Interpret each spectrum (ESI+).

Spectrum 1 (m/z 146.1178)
[86.0966, 100] "C5H12N+ (loss of C2H4O2)"
[100.1123, 8] "C6H14N+ (loss of CH2O2)"
[88.1124, 7] "C5H14N+ (loss of C2H2O2)"
[146.1178, 4] "C7H16NO2+ (precursor)"
[123.9646, 3]
[86.0602, 3]
[100.0758, 3]
[81.0573, 2]
[128.0707, 2]
[71.0857, 2]
ID: Ion formula C7H16NO2+; adduct and structure open. Class: Carboxylic acids and derivatives. Confidence 1.00. RT 0.9 min.

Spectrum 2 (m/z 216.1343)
[86.0966, 100] "C5H12N+"
[114.0916, 27] "C6H12NO+"
[75.0556, 26] "C2H7N2O+"
[154.0863, 23] "C8H12NO2+ (loss of CH6N2O)"
[126.0917, 17] "C7H12NO+ (loss of C2H6N2O2)"
[198.1246, 13] "C9H16N3O2+ (loss of H2O)"
[70.0655, 8] "C4H8N+"
[171.1131, 7] "C8H15N2O2+ (loss of CH3NO)"
[84.0811, 7] "C5H10N+"
[142.0866, 6] "C7H12NO2+ (loss of C2H6N2O)"
[130.0863, 5] "C6H12NO2+ (loss of C3H6N2O)"
[72.0810, 5] "C4H10N+"
[112.0760, 4]
[87.0999, 4]
[69.0704, 3]
[85.0648, 3]
[170.1290, 3]
[181.0862, 3]
[152.0715, 2]
[129.1019, 2]
[86.0599, 2]
[192.9769, 2]
[109.1012, 2]
[100.0762, 2]
ID: Likely formula C9H17N3O3 ([M+H]+, ion C9H18N3O3+). Class: Carboxylic acids and derivatives. Confidence 0.76. RT 0.9 min.
Chance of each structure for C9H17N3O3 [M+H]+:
- N-(2-amino-2-oxoethyl)-2-formamido-4-methylpentanamide, CC(C)CC(NC=O)C(=O)NCC(N)=O: 0.07
- CCC(C)C(NC=O)C(=O)NCC(N)=O (in silico): 0.06
- none of these: 0.87

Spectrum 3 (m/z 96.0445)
[96.0445, 100] "C5H6NO+ (precursor)"
[68.0499, 24] "C4H6N+ (loss of CO)"
[67.0546, 2]
[79.0184, 1] "C5H3O+ (loss of NH3)"
[53.0391, 1] "C4H5+ (loss of HNCO)"
[72.0284, 1]
[69.0339, 1] "C4H5O+ (loss of HCN)"
[78.0342, 1]
[55.0548, 1]
[51.9285, 1]
ID: Ion formula C5H6NO+; adduct and structure open. Confidence 0.99. RT 2.0 min.

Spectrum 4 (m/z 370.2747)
[297.1852, 100] "C20H25O2+ (loss of C4H11N)"
[370.2743, 85] "C24H36NO2+ (precursor)"
[126.1280, 80] "C8H16N+"
[128.1438, 60] "C8H18N+"
[86.0966, 56] "C5H12N+"
[253.1593, 38] "C18H21O+"
[279.1743, 31]
[352.2648, 21] "C24H34NO+ (loss of H2O)"
[225.1273, 13] "C16H17O+"
[298.1883, 12]
[213.1272, 10] "C15H17O+"
[225.1640, 10] "C17H21+"
[123.0807, 8] "C8H11O+"
[97.0653, 7] "C6H9O+"
[197.1330, 6] "C15H17+"
[99.0441, 5] "C5H7O2+"
[107.9669, 5]
[122.1272, 5]
[81.0695, 5] "C6H9+"
[159.1171, 5] "C12H15+"
[185.1318, 4]
[94.8644, 4]
ID: Ion formula probably C24H36NO2+. Confidence 0.76. RT 4.4 min.

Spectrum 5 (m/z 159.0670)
[121.0638, 100]
[120.0559, 60] "C6H6N3+ (loss of C2HN)"
[79.0292, 32] "C4H3N2+ (loss of C4H4N2)"
[93.0449, 14] "C5H5N2+ (loss of C3H2N2)"
[68.0498, 13]
[134.0715, 13]
[135.0666, 12]
[80.0371, 7]
[138.0664, 6]
[81.0451, 5] "C4H5N2+ (loss of C4H2N2)"
[85.0761, 5]
[67.0296, 5] "C3H3N2+ (loss of C5H4N2)"
[139.0735, 5]
ID: Precursor ion composition C8H7N4+; no structure assigned. RT 9.1 min.

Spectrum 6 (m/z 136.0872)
[96.0558, 100] "C4H6N3+ (loss of C3H4)"
[136.0873, 48] "C7H10N3+ (precursor)"
[55.0296, 32] "C2H3N2+ (loss of C5H7N)"
[56.0500, 30] "C3H6N+ (loss of C4H4N2)"
[55.0422, 29]
[95.0606, 23] "C5H7N2+ (loss of C2H3N)"
[110.0716, 14] "C5H8N3+ (loss of C2H2)"
[69.0450, 14] "C3H5N2+ (loss of C4H5N)"
[83.0605, 13] "C4H7N2+ (loss of C3H3N)"
[121.0762, 12]
[109.0763, 11] "C6H9N2+ (loss of HCN)"
[97.0637, 11]
[68.0498, 10] "C4H6N+ (loss of C3H4N2)"
[54.0344, 10] "C3H4N+ (loss of C4H6N2)"
[97.0764, 10] "C5H9N2+ (loss of C2HN)"
[81.0452, 6] "C4H5N2+ (loss of C3H5N)"
[79.0294, 5] "C4H3N2+ (loss of C3H7N)"
[108.0556, 5] "C5H6N3+ (loss of C2H4)"
[67.0294, 5] "C3H3N2+ (loss of C4H7N)"
[82.0655, 4] "C5H8N+ (loss of C2H2N2)"
[120.0558, 4] "C6H6N3+ (loss of CH4)"
[110.9234, 4]
ID: Ion formula C7H10N3+; adduct and structure open. Confidence 0.98. RT 9.4 min.

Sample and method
Species: Homo sapiens
Acquired on: Q Exactive
Study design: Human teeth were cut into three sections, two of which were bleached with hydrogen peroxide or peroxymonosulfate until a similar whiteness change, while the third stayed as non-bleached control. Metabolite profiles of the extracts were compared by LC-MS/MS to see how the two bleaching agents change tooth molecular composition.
Treatment: hydrogen peroxide bleaching
Material: tooth crown (enamel and dentin)
Method: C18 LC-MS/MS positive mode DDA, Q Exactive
Dataset: phase 3 300 human teeth samples
Tags: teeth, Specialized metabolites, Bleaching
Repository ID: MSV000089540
